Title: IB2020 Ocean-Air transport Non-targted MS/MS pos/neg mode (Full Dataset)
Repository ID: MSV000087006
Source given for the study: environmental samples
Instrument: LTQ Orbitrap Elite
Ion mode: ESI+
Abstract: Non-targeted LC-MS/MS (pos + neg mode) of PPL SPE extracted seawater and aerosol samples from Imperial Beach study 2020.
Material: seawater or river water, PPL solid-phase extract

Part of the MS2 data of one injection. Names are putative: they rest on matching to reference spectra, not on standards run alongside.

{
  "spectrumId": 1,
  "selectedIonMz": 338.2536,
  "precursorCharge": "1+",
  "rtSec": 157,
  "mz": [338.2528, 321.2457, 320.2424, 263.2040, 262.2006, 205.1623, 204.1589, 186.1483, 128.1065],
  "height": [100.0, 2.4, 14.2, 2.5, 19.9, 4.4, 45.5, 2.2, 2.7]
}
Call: C16H36NO6+; most likely C16H35NO6 as [M+H]+. No structure assigned. Estimated probability 0.93.
Peak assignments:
- m/z 128.1065 C7H14NO+
- m/z 204.1589 C10H22NO3+
- m/z 262.2006 C13H28NO4+ (C3H8O2 lost)
- m/z 320.2424 C16H34NO5+ (H2O lost)
- m/z 338.2528 C16H36NO6+ precursor

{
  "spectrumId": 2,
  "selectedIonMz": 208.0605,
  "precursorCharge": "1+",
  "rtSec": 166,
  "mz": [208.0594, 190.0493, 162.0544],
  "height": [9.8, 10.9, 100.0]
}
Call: C10H10NO4+; most likely C10H9NO4 as [M+H]+. No structure assigned. Estimated probability 0.96.
Peak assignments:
- m/z 162.0544 C9H8NO2+ (CH2O2 lost)
- m/z 190.0493 C10H8NO3+ (H2O lost)
- m/z 208.0594 C10H10NO4+ precursor
Chance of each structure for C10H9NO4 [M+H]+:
- 2-(6-hydroxy-2-oxo-1,3-dihydroindol-3-yl)acetic acid, O=C(O)CC1C(=O)Nc2cc(O)ccc21, p=8%
- 2-(7-hydroxy-2-oxo-1,3-dihydroindol-3-yl)acetic acid, O=C(O)CC1C(=O)Nc2c(O)cccc21, p=7%
- 2-(5-hydroxy-2-oxo-1,3-dihydroindol-3-yl)acetic acid, O=C(O)CC1C(=O)Nc2ccc(O)cc21 (in silico), p=5%
- something else, p=80%

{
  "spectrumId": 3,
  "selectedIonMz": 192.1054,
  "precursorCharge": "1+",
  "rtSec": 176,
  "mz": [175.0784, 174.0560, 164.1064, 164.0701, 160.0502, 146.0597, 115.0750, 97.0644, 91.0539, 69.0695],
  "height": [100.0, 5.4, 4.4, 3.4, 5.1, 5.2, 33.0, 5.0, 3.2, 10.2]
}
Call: Composition C8H18NO2S+; not identified further. Estimated probability 0.99.
Peak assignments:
- m/z 69.0695 C5H9+
- m/z 97.0644 C6H9O+ (C2H9NOS lost)
- m/z 115.0750 C6H11O2+ (C2H7NS lost)
- m/z 175.0784 C8H15O2S+ (NH3 lost)

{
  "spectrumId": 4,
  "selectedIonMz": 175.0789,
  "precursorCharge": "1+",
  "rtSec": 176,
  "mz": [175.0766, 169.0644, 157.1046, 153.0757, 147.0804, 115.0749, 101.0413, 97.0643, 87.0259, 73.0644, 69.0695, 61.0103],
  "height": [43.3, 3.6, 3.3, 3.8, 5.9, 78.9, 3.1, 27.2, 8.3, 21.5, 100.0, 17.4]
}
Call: Composition C8H15O2S+; not identified further. Estimated probability 0.99.
Peak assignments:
- m/z 61.0103 C2H5S+
- m/z 69.0695 C5H9+
- m/z 73.0644 C4H9O+
- m/z 87.0259 C4H7S+ (C4H8O2 lost)
- m/z 97.0643 C6H9O+ (C2H6OS lost)
- m/z 115.0749 C6H11O2+ (C2H4S lost)
- m/z 175.0766 C8H15O2S+ precursor

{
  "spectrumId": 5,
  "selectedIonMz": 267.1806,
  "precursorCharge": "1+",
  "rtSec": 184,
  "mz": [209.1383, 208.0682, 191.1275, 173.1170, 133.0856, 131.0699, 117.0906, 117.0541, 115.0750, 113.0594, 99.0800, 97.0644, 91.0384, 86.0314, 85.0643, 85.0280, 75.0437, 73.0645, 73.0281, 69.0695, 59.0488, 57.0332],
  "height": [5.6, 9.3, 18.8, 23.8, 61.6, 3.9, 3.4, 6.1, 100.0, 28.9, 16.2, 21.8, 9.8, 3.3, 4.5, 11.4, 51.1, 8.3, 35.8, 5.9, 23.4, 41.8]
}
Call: C12H27O6+; most likely C12H26O6 as [M+H]+. No structure assigned. Estimated probability 0.97.
Peak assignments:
- m/z 57.0332 C3H5O+
- m/z 59.0488 C3H7O+
- m/z 69.0695 C5H9+
- m/z 73.0281 C3H5O2+
- m/z 73.0645 C4H9O+
- m/z 75.0437 C3H7O2+
- m/z 85.0280 C4H5O2+
- m/z 85.0643 C5H9O+
- m/z 91.0384 C3H7O3+
- m/z 97.0644 C6H9O+
- m/z 99.0800 C6H11O+
- m/z 113.0594 C6H9O2+
- m/z 115.0750 C6H11O2+
- m/z 117.0541 C5H9O3+
- m/z 173.1170 C9H17O3+ (C3H10O3 lost)
- m/z 191.1275 C9H19O4+ (C3H8O2 lost)
- m/z 209.1383 C9H21O5+ (C3H6O lost)
Chance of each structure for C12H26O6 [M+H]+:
- 1-[2,3-bis(2-hydroxypropoxy)propoxy]propan-2-ol, CC(O)COCC(COCC(C)O)OCC(C)O, p=18%
- something else, p=82%

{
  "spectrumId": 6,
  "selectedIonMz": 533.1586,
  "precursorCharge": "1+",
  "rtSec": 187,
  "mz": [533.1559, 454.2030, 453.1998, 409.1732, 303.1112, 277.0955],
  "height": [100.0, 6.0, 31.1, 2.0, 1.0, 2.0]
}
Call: Not annotated.

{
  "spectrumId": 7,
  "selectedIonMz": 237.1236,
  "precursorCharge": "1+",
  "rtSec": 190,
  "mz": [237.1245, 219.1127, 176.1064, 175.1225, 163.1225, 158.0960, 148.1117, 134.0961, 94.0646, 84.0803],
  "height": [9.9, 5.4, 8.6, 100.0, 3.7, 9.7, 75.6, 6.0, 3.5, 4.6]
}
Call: Composition C12H17N2O3+; not identified further. Estimated probability 1.00.
Peak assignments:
- m/z 84.0803 C5H10N+
- m/z 134.0961 C9H12N+
- m/z 148.1117 C10H14N+ (C2H3NO3 lost)
- m/z 158.0960 C11H12N+ (CH5NO3 lost)
- m/z 175.1225 C11H15N2+ (CH2O3 lost)
- m/z 176.1064 C11H14NO+ (CH3NO2 lost)
- m/z 219.1127 C12H15N2O2+ (H2O lost)
- m/z 237.1245 C12H17N2O3+ precursor
Chance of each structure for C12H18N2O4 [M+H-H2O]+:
- pyrraline, NC(CCCCn1c(C=O)ccc1CO)C(=O)O, p=25%
- something else, p=75%

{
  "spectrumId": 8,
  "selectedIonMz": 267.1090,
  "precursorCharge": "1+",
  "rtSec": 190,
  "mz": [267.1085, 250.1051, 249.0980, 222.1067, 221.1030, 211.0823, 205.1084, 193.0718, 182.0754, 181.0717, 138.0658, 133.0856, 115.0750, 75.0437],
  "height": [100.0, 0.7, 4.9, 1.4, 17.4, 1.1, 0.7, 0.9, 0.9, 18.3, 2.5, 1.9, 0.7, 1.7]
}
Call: Tentative: 1-(3-carboxypropyl)-3,7-dimethylxanthine (C11H14N4O4, [M+H]+), C(CCn1c(=O)c2c(ncn2C)n(C)c1=O)C(=O)O, or a close isomer. Class: Organoheterocyclic compounds / Imidazopyrimidines.
Peak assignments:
- m/z 138.0658 C6H8N3O+
- m/z 181.0717 C7H9N4O2+ (C4H6O2 lost)
- m/z 193.0718 C8H9N4O2+ (C3H6O2 lost)
- m/z 205.1084 C10H13N4O+ (CH2O3 lost)
- m/z 211.0823 C8H11N4O3+ (C3H4O lost)
- m/z 221.1030 C10H13N4O2+ (CH2O2 lost)
- m/z 249.0980 C11H13N4O3+ (H2O lost)
- m/z 267.1085 C11H15N4O4+ precursor

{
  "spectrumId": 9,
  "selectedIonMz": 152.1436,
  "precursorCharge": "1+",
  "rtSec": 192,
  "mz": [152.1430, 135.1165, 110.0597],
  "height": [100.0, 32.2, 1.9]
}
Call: Composition C10H18N+; not identified further. Estimated probability 1.00.
Peak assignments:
- m/z 135.1165 C10H15+ (NH3 lost)
- m/z 152.1430 C10H18N+ precursor

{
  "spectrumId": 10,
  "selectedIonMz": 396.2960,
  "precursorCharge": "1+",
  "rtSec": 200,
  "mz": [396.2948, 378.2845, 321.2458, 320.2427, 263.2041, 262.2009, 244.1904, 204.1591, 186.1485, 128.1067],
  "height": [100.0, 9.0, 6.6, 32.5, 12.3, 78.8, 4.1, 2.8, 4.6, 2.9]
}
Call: C19H42NO7+; most likely C19H41NO7 as [M+H]+. No structure assigned. Estimated probability 0.72.
Peak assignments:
- m/z 186.1485 C10H20NO2+
- m/z 262.2009 C13H28NO4+
- m/z 320.2427 C16H34NO5+ (C3H8O2 lost)
- m/z 378.2845 C19H40NO6+ (H2O lost)
- m/z 396.2948 C19H42NO7+ precursor

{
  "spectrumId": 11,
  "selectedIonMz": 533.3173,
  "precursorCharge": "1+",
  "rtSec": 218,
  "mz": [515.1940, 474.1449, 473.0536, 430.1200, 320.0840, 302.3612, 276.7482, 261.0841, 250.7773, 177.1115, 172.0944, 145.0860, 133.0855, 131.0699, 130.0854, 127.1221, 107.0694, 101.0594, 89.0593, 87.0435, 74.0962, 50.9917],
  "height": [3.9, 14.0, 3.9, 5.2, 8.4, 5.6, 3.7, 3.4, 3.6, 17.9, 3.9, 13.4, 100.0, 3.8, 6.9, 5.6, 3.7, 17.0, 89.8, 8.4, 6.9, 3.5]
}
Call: C23H49O13+; most likely C23H48O13 as [M+H]+. No structure assigned. Estimated probability 0.95.
Peak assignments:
- m/z 87.0435 C4H7O2+
- m/z 89.0593 C4H9O2+
- m/z 101.0594 C5H9O2+
- m/z 145.0860 C7H13O3+
- m/z 177.1115 C8H17O4+

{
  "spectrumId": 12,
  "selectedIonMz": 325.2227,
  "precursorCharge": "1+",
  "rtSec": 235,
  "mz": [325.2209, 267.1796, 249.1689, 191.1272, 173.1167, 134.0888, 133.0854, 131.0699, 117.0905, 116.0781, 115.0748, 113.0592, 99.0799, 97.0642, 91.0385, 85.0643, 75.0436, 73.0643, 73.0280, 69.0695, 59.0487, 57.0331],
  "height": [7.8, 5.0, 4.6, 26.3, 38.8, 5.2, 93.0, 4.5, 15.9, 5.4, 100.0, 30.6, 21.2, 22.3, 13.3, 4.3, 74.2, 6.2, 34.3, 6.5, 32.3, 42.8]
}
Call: C15H33O7+; most likely C15H32O7 as [M+H]+. No structure assigned. Estimated probability 0.98.
Peak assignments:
- m/z 57.0331 C3H5O+
- m/z 59.0487 C3H7O+
- m/z 69.0695 C5H9+
- m/z 73.0280 C3H5O2+
- m/z 73.0643 C4H9O+
- m/z 75.0436 C3H7O2+
- m/z 85.0643 C5H9O+
- m/z 91.0385 C3H7O3+
- m/z 97.0642 C6H9O+
- m/z 99.0799 C6H11O+
- m/z 113.0592 C6H9O2+
- m/z 115.0748 C6H11O2+
- m/z 117.0905 C6H13O2+
- m/z 131.0699 C6H11O3+
- m/z 173.1167 C9H17O3+
- m/z 191.1272 C9H19O4+
- m/z 249.1689 C12H25O5+ (C3H8O2 lost)
- m/z 267.1796 C12H27O6+ (C3H6O lost)
- m/z 325.2209 C15H33O7+ precursor
Chance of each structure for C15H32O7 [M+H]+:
- CC(O)COCC(COCC(C)OCC(C)O)OCC(C)O, p=12%
- CC(O)COC(C)COCC(O)COC(C)COC(C)CO, p=5%
- something else, p=83%

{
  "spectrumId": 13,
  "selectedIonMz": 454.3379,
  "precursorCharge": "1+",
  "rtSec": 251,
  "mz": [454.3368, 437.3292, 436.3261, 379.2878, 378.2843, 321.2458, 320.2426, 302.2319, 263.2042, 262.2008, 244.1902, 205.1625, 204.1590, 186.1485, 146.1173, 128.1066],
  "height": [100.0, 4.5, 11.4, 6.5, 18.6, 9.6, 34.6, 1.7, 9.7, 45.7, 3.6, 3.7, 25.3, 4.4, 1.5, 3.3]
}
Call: C22H48NO8+; most likely C22H47NO8 as [M+H]+. No structure assigned. Estimated probability 0.76.
Peak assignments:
- m/z 128.1066 C7H14NO+
- m/z 186.1485 C10H20NO2+
- m/z 204.1590 C10H22NO3+
- m/z 244.1902 C13H26NO3+
- m/z 262.2008 C13H28NO4+
- m/z 320.2426 C16H34NO5+
- m/z 378.2843 C19H40NO6+ (C3H8O2 lost)
- m/z 436.3261 C22H46NO7+ (H2O lost)
- m/z 454.3368 C22H48NO8+ precursor

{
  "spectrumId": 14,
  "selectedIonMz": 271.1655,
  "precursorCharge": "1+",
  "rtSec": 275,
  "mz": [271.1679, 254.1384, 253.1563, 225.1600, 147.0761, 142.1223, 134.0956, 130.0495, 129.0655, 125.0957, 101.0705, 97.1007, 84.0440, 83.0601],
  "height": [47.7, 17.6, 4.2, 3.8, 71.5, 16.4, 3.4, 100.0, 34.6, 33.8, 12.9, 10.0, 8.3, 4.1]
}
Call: C13H22N2O4, seen as [M+H]+: FA 8:1 amide of glutamine. Double-bond position and branching are not determined. Belongs to N-acyl amide.
Peak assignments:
- m/z 83.0601 C4H7N2+
- m/z 84.0440 C4H6NO+
- m/z 97.1007 C7H13+
- m/z 101.0705 C4H9N2O+
- m/z 125.0957 C8H13O+
- m/z 129.0655 C5H9N2O2+
- m/z 130.0495 C5H8NO3+
- m/z 142.1223 C8H16NO+
- m/z 147.0761 C5H11N2O3+
- m/z 254.1384 C13H20NO4+ (NH3 lost)

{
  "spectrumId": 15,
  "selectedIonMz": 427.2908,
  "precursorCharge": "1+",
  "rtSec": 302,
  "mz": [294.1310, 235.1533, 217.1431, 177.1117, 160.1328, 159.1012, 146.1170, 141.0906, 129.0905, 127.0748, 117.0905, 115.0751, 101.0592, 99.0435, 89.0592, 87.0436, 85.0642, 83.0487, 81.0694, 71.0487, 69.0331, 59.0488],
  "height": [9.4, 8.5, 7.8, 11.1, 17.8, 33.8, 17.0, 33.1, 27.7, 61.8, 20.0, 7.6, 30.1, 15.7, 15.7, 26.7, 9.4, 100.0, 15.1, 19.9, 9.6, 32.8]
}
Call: C20H43O9+; most likely C20H42O9 as [M+H]+. No structure assigned. Likely class: Organooxygen compounds. Estimated probability 0.97.
Peak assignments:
- m/z 59.0488 C3H7O+
- m/z 69.0331 C4H5O+
- m/z 71.0487 C4H7O+
- m/z 81.0694 C6H9+
- m/z 83.0487 C5H7O+
- m/z 85.0642 C5H9O+
- m/z 87.0436 C4H7O2+
- m/z 89.0592 C4H9O2+
- m/z 99.0435 C5H7O2+
- m/z 101.0592 C5H9O2+
- m/z 115.0751 C6H11O2+
- m/z 117.0905 C6H13O2+
- m/z 127.0748 C7H11O2+
- m/z 129.0905 C7H13O2+
- m/z 141.0906 C8H13O2+
- m/z 159.1012 C8H15O3+
- m/z 177.1117 C8H17O4+
- m/z 217.1431 C11H21O4+
- m/z 235.1533 C11H23O5+
Chance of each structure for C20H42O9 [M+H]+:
- CC(O)COCC(COCC(C)O)(COCC(C)O)COCC(C)OCC(C)O, p=11%
- CC(O)COCC(CO)(COCC(C)OCC(C)O)COCC(C)OCC(C)O, p=7%
- something else, p=82%

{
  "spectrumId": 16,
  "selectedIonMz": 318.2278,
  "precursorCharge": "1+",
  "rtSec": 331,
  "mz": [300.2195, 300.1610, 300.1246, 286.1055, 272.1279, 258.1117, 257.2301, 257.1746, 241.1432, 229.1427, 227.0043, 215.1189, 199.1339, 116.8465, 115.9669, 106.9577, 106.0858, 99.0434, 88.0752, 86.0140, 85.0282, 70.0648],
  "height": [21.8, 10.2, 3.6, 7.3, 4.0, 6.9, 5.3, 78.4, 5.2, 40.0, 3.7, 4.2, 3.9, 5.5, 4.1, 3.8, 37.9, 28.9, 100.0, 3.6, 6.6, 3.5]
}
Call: C16H32NO5+; most likely C16H31NO5 as [M+H]+. No structure assigned. Estimated probability 0.91.
Peak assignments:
- m/z 85.0282 C4H5O2+
- m/z 88.0752 C4H10NO+
- m/z 99.0434 C5H7O2+
- m/z 106.0858 C4H12NO2+
- m/z 229.1427 C12H21O4+ (C4H11NO lost)
- m/z 241.1432 C13H21O4+ (C3H11NO lost)
- m/z 257.1746 C14H25O4+ (C2H7NO lost)
Chance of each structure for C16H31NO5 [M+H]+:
- O=C(O)CCCCCCCCCCC(=O)OCCNCCO (in silico), p=20%
- something else, p=80%

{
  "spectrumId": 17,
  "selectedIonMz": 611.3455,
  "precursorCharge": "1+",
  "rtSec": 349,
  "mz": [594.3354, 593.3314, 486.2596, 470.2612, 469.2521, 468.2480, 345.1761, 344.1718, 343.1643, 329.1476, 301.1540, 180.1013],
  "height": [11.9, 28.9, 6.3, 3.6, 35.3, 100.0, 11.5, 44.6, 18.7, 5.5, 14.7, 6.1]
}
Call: C33H47N4O7+; most likely C33H46N4O7 as [M+H]+. No structure assigned. Likely class: Tetrapyrroles and derivatives. Estimated probability 0.99.
Peak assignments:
- m/z 180.1013 C10H14NO2+
- m/z 301.1540 C17H21N2O3+
- m/z 329.1476 C18H21N2O4+
- m/z 343.1643 C19H23N2O4+
- m/z 344.1718 C19H24N2O4+•
- m/z 468.2480 C26H34N3O5+
- m/z 593.3314 C33H45N4O6+ (H2O lost)
Chance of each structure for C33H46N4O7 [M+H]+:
- CCC1C(C=C2NC(Cc3[nH]c(CC4NC(=O)C(C(C)O)=C4C)c(C)c3CCC(=O)O)=C(CCC(=O)O)C2C)NC(=O)C1C, p=5%
- CC=C1C(O)NC(Cc2[nH]c(C=c3[nH]c(=C(O)C4NC(=O)C(C)C4CC)c(C)c3CCC(=O)O)c(CCC(=O)O)c2C)C1C, p=5%
- something else, p=90%

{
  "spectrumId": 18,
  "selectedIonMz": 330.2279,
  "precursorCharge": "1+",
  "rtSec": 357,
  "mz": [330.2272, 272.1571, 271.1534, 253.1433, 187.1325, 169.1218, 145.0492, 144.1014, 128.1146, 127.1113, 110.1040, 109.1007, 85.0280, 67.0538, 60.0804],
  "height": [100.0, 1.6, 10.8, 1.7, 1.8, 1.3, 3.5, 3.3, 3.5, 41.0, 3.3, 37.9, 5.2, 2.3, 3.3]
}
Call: Composition C17H32NO5+; not identified further. Estimated probability 1.00.
Peak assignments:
- m/z 60.0804 C3H10N+
- m/z 67.0538 C5H7+
- m/z 85.0280 C4H5O2+
- m/z 109.1007 C8H13+
- m/z 127.1113 C8H15O+
- m/z 144.1014 C7H14NO2+
- m/z 145.0492 C6H9O4+
- m/z 187.1325 C10H19O3+
- m/z 253.1433 C14H21O4+ (C3H11NO lost)
- m/z 271.1534 C14H23O5+ (C3H9N lost)
- m/z 330.2272 C17H32NO5+ precursor

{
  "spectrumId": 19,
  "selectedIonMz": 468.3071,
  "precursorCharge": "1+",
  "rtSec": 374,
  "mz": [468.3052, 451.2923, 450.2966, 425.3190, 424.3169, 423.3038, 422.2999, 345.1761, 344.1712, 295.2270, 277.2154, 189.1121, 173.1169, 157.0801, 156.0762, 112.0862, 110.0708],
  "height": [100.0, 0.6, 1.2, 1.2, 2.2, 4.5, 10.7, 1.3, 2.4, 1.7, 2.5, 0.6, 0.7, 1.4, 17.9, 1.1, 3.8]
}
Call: C24H42N3O6+; most likely C24H41N3O6 as [M+H]+. No structure assigned. Estimated probability 0.92.
Peak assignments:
- m/z 110.0708 C5H8N3+
- m/z 112.0862 C5H10N3+
- m/z 156.0762 C6H10N3O2+
- m/z 277.2154 C18H29O2+
- m/z 422.2999 C23H40N3O4+ (CH2O2 lost)
- m/z 468.3052 C24H42N3O6+ precursor

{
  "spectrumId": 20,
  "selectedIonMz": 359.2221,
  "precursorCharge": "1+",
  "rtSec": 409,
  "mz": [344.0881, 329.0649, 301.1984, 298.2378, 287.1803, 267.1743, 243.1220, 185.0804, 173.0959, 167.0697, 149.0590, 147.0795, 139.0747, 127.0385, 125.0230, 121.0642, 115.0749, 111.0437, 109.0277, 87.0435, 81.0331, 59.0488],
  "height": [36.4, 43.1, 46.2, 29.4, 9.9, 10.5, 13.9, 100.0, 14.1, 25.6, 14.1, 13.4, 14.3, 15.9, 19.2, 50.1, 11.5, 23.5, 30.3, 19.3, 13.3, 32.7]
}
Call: C22H31O4+; most likely C22H30O4 as [M+H]+. No structure assigned. Estimated probability 0.98.
Peak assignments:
- m/z 59.0488 C3H7O+
- m/z 81.0331 C5H5O+
- m/z 87.0435 C4H7O2+
- m/z 109.0277 C6H5O2+
- m/z 111.0437 C6H7O2+
- m/z 115.0749 C6H11O2+
- m/z 121.0642 C8H9O+
- m/z 125.0230 C6H5O3+
- m/z 127.0385 C6H7O3+
- m/z 139.0747 C8H11O2+
- m/z 147.0795 C10H11O+
- m/z 149.0590 C9H9O2+
- m/z 167.0697 C9H11O3+
- m/z 173.0959 C12H13O+
- m/z 185.0804 C9H13O4+

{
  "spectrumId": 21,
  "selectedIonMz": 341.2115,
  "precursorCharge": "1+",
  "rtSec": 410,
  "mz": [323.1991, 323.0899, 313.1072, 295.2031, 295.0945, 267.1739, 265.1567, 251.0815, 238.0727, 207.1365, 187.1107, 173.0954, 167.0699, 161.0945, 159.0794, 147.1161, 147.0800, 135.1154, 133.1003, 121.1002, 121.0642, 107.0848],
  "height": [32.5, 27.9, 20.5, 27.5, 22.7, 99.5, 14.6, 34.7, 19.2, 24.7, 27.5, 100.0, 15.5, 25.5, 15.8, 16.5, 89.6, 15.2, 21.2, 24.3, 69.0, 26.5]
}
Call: Composition C22H29O3+; not identified further. Likely class: Steroids and steroid derivatives. Estimated probability 1.00.
Peak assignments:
- m/z 107.0848 C8H11+
- m/z 121.0642 C8H9O+
- m/z 121.1002 C9H13+
- m/z 135.1154 C10H15+
- m/z 147.0800 C10H11O+
- m/z 147.1161 C11H15+
- m/z 159.0794 C11H11O+
- m/z 161.0945 C11H13O+
- m/z 167.0699 C9H11O3+
- m/z 173.0954 C12H13O+
- m/z 187.1107 C13H15O+
- m/z 207.1365 C13H19O2+
- m/z 265.1567 C19H21O+ (C3H8O2 lost)
- m/z 267.1739 C19H23O+ (C3H6O2 lost)
- m/z 323.1991 C22H27O2+ (H2O lost)

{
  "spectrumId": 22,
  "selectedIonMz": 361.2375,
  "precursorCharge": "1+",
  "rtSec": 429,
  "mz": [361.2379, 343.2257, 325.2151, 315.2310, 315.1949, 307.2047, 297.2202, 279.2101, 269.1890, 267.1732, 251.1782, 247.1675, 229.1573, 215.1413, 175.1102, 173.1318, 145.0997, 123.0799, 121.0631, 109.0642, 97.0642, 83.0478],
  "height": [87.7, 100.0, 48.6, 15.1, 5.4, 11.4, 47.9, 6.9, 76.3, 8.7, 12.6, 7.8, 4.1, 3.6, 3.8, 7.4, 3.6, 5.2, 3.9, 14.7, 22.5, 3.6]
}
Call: C22H33O4+; most likely C22H32O4 as [M+H]+. No structure assigned. Likely class: Steroids and steroid derivatives. Estimated probability 0.99.
Peak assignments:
- m/z 97.0642 C6H9O+
- m/z 109.0642 C7H9O+
- m/z 123.0799 C8H11O+
- m/z 173.1318 C13H17+
- m/z 229.1573 C16H21O+
- m/z 247.1675 C16H23O2+
- m/z 251.1782 C19H23+
- m/z 267.1732 C19H23O+ (C3H10O3 lost)
- m/z 269.1890 C19H25O+ (C3H8O3 lost)
- m/z 279.2101 C21H27+ (CH6O4 lost)
- m/z 297.2202 C21H29O+ (CH2O2 + H2O lost)
- m/z 307.2047 C22H27O+ (3 H2O lost)
- m/z 315.1949 C20H27O3+ (C2H6O lost)
- m/z 315.2310 C21H31O2+ (CH2O2 lost)
- m/z 325.2151 C22H29O2+ (2 H2O lost)
- m/z 343.2257 C22H31O3+ (H2O lost)
- m/z 361.2379 C22H33O4+ precursor
Chance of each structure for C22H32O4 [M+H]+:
- 9alpha-hydroxy-3-oxo-23,24-bisnorchol-4-en-22-oate, CC(C(=O)O)C1CCC2C3CCC4=CC(=O)CCC4(C)C3(O)CCC12C, p=10%
- CC(C(=O)O)C1CC2=CC(=O)CCC2(C)C2CCC3(C)C(O)CCC3C12, p=3%
- something else, p=87%

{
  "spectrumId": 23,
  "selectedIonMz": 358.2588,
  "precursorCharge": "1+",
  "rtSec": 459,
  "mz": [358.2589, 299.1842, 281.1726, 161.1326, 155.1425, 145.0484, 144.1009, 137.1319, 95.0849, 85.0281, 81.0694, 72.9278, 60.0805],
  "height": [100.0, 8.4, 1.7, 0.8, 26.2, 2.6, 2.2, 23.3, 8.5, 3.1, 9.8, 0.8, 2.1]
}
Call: Composition C19H36NO5+; not identified further. Estimated probability 0.99.
Peak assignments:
- m/z 60.0805 C3H10N+
- m/z 81.0694 C6H9+
- m/z 85.0281 C4H5O2+
- m/z 95.0849 C7H11+
- m/z 137.1319 C10H17+
- m/z 144.1009 C7H14NO2+
- m/z 145.0484 C6H9O4+
- m/z 155.1425 C10H19O+
- m/z 281.1726 C16H25O4+ (C3H11NO lost)
- m/z 299.1842 C16H27O5+ (C3H9N lost)
- m/z 358.2589 C19H36NO5+ precursor

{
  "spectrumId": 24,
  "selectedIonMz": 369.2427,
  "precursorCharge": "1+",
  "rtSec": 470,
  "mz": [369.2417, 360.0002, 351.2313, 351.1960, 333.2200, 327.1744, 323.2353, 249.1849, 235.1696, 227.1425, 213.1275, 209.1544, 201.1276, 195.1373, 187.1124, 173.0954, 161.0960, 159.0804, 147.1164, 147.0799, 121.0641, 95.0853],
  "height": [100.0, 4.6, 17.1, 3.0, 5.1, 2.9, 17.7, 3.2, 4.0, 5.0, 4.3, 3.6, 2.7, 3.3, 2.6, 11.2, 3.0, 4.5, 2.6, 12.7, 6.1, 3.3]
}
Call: Composition C24H33O3+; not identified further. Likely class: Steroids and steroid derivatives. Estimated probability 1.00.
Peak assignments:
- m/z 95.0853 C7H11+
- m/z 121.0641 C8H9O+
- m/z 147.0799 C10H11O+
- m/z 147.1164 C11H15+
- m/z 159.0804 C11H11O+
- m/z 161.0960 C11H13O+
- m/z 173.0954 C12H13O+
- m/z 195.1373 C12H19O2+
- m/z 213.1275 C15H17O+
- m/z 227.1425 C16H19O+
- m/z 249.1849 C16H25O2+
- m/z 323.2353 C23H31O+ (CH2O2 lost)
- m/z 333.2200 C24H29O+ (2 H2O lost)
- m/z 351.2313 C24H31O2+ (H2O lost)
- m/z 369.2417 C24H33O3+ precursor

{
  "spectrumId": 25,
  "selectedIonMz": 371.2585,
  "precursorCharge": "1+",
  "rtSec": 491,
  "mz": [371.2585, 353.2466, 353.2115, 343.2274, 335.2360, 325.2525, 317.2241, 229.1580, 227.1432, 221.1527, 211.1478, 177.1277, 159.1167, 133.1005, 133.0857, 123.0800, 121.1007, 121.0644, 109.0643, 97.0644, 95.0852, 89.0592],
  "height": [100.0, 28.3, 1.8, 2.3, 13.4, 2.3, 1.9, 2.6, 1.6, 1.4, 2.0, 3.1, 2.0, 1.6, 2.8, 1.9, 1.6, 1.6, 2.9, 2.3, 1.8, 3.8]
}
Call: Composition C24H35O3+; not identified further. Likely class: Steroids and steroid derivatives. Estimated probability 1.00.
Peak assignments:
- m/z 95.0852 C7H11+
- m/z 97.0644 C6H9O+
- m/z 109.0643 C7H9O+
- m/z 121.0644 C8H9O+
- m/z 121.1007 C9H13+
- m/z 123.0800 C8H11O+
- m/z 159.1167 C12H15+
- m/z 211.1478 C16H19+
- m/z 221.1527 C14H21O2+
- m/z 229.1580 C16H21O+
- m/z 317.2241 C24H29+ (3 H2O lost)
- m/z 335.2360 C24H31O+ (2 H2O lost)
- m/z 353.2466 C24H33O2+ (H2O lost)
- m/z 371.2585 C24H35O3+ precursor
